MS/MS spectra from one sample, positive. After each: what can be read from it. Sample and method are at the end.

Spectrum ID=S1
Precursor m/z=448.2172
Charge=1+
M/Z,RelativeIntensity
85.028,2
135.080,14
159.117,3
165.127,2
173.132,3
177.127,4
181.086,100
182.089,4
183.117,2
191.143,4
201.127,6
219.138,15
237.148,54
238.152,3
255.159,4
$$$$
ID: Ion formula probably C20H34NO10+. Retention 4.0 min.
Assigned peaks: m/z 135.080 C9H11O+; m/z 181.086 C10H13O3+; m/z 191.143 C13H19O+; m/z 201.127 C14H17O+; m/z 219.138 C14H19O2+; m/z 237.148 C14H21O3+

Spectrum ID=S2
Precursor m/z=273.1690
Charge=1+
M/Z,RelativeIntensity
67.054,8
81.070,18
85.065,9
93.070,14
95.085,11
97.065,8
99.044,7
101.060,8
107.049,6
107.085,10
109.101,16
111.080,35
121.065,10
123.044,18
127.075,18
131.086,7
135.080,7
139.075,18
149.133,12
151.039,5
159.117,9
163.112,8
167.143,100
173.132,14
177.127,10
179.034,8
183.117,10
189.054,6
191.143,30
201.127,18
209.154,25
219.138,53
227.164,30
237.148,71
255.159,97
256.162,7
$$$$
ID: Ion C14H25O5+, likely [M+H]+ of C14H24O5; structure open. Retention 4.0 min.
Possible structures for C14H24O5 [M+H]+ (probability): 3-oxotetradecanedioic acid, O=C(O)CCCCCCCCCCC(=O)CC(=O)O, p=0.12; other, p=0.88
Assigned peaks: m/z 67.054 C5H7+; m/z 81.070 C6H9+; m/z 85.065 C5H9O+; m/z 93.070 C7H9+; m/z 95.085 C7H11+; m/z 97.065 C6H9O+; m/z 99.044 C5H7O2+; m/z 101.060 C5H9O2+; m/z 107.049 C7H7O+; m/z 107.085 C8H11+; m/z 109.101 C8H13+; m/z 111.080 C7H11O+; m/z 121.065 C8H9O+; m/z 123.044 C7H7O2+; m/z 127.075 C7H11O2+; m/z 131.086 C10H11+; m/z 135.080 C9H11O+; m/z 139.075 C8H11O2+; m/z 149.133 C11H17+; m/z 159.117 C12H15+; m/z 163.112 C11H15O+; m/z 167.143 C11H19O+; m/z 173.132 C13H17+; m/z 177.127 C12H17O+ (C2H8O4 lost); m/z 183.117 C14H15+ (H10O5 lost); m/z 191.143 C13H19O+ (CH6O4 lost); m/z 201.127 C14H17O+ (H8O4 lost); m/z 209.154 C13H21O2+ (CH2O2 + H2O lost); m/z 219.138 C14H19O2+ (3 H2O lost); m/z 227.164 C13H23O3+ (CH2O2 lost); m/z 237.148 C14H21O3+ (2 H2O lost); m/z 255.159 C14H23O4+ (H2O lost)

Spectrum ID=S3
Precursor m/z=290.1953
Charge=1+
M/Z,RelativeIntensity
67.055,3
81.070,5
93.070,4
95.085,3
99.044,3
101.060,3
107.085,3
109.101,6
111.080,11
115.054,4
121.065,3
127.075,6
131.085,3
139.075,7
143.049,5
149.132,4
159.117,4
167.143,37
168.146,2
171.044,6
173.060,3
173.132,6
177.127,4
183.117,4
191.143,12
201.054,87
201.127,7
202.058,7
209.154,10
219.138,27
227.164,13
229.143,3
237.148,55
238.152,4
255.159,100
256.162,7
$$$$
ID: Ion C14H28NO5+, likely [M+NH4]+ of C14H24O5; structure open. Retention 4.0 min.
Assigned peaks: m/z 81.070 C6H9+; m/z 109.101 C8H13+; m/z 111.080 C7H11O+; m/z 115.054 C9H7+; m/z 127.075 C7H11O2+; m/z 139.075 C8H11O2+; m/z 143.049 C10H7O+; m/z 167.143 C11H19O+; m/z 173.132 C13H17+; m/z 191.143 C13H19O+ (CH9NO4 lost); m/z 201.127 C14H17O+ (H11NO4 lost); m/z 209.154 C13H21O2+ (CH7NO3 lost); m/z 219.138 C14H19O2+ (H9NO3 lost); m/z 227.164 C13H23O3+ (CH5NO2 lost); m/z 237.148 C14H21O3+ (2 H2O + NH3 lost); m/z 255.159 C14H23O4+ (H2O + NH3 lost)

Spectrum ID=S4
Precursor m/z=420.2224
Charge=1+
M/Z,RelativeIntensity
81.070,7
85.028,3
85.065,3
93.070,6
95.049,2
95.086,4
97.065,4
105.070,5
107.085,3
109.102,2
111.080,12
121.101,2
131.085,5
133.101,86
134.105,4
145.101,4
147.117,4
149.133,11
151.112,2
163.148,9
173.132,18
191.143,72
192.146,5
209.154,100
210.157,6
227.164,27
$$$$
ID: Ion C19H34NO9+, likely [M+NH4]+ of C19H30O9; structure open. Retention 4.0 min.
Assigned peaks: m/z 81.070 C6H9+; m/z 93.070 C7H9+; m/z 105.070 C8H9+; m/z 111.080 C7H11O+; m/z 131.085 C10H11+; m/z 133.101 C10H13+; m/z 147.117 C11H15+; m/z 149.133 C11H17+; m/z 163.148 C12H19+; m/z 173.132 C13H17+; m/z 191.143 C13H19O+; m/z 209.154 C13H21O2+; m/z 227.164 C13H23O3+

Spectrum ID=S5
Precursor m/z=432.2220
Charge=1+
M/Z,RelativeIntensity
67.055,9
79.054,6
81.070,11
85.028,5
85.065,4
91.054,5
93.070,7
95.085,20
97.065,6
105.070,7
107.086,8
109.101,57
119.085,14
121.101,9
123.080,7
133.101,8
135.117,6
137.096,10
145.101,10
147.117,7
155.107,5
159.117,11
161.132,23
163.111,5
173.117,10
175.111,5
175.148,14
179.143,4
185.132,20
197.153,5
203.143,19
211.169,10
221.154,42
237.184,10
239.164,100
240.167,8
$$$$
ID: The ion is C20H34NO9+. Retention 4.0 min.
Assigned peaks: m/z 67.055 C5H7+; m/z 79.054 C6H7+; m/z 81.070 C6H9+; m/z 85.028 C4H5O2+; m/z 85.065 C5H9O+; m/z 91.054 C7H7+; m/z 93.070 C7H9+; m/z 95.085 C7H11+; m/z 97.065 C6H9O+; m/z 105.070 C8H9+; m/z 107.086 C8H11+; m/z 109.101 C8H13+; m/z 119.085 C9H11+; m/z 121.101 C9H13+; m/z 123.080 C8H11O+; m/z 133.101 C10H13+; m/z 135.117 C10H15+; m/z 137.096 C9H13O+; m/z 145.101 C11H13+; m/z 147.117 C11H15+; m/z 155.107 C9H15O2+; m/z 159.117 C12H15+; m/z 161.132 C12H17+; m/z 163.111 C11H15O+; m/z 173.117 C9H17O3+; m/z 175.111 C12H15O+; m/z 175.148 C13H19+; m/z 179.143 C12H19O+; m/z 185.132 C14H17+; m/z 197.153 C12H21O2+; m/z 203.143 C14H19O+; m/z 211.169 C13H23O2+; m/z 221.154 C14H21O2+; m/z 237.184 C15H25O2+; m/z 239.164 C14H23O3+

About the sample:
Organism or sample type: Homo sapiens
Mass spectrometer: Q Exactive
Preparation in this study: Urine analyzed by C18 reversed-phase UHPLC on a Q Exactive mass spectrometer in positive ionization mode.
Method: C18 RP-UHPLC positive mode, Q Exactive
Clinical group: type 1 diabetes
Material: urine
Dataset: SEED Grants - - Urine
Keywords: GNPS, Urine, SEED Grants, Metabolomics
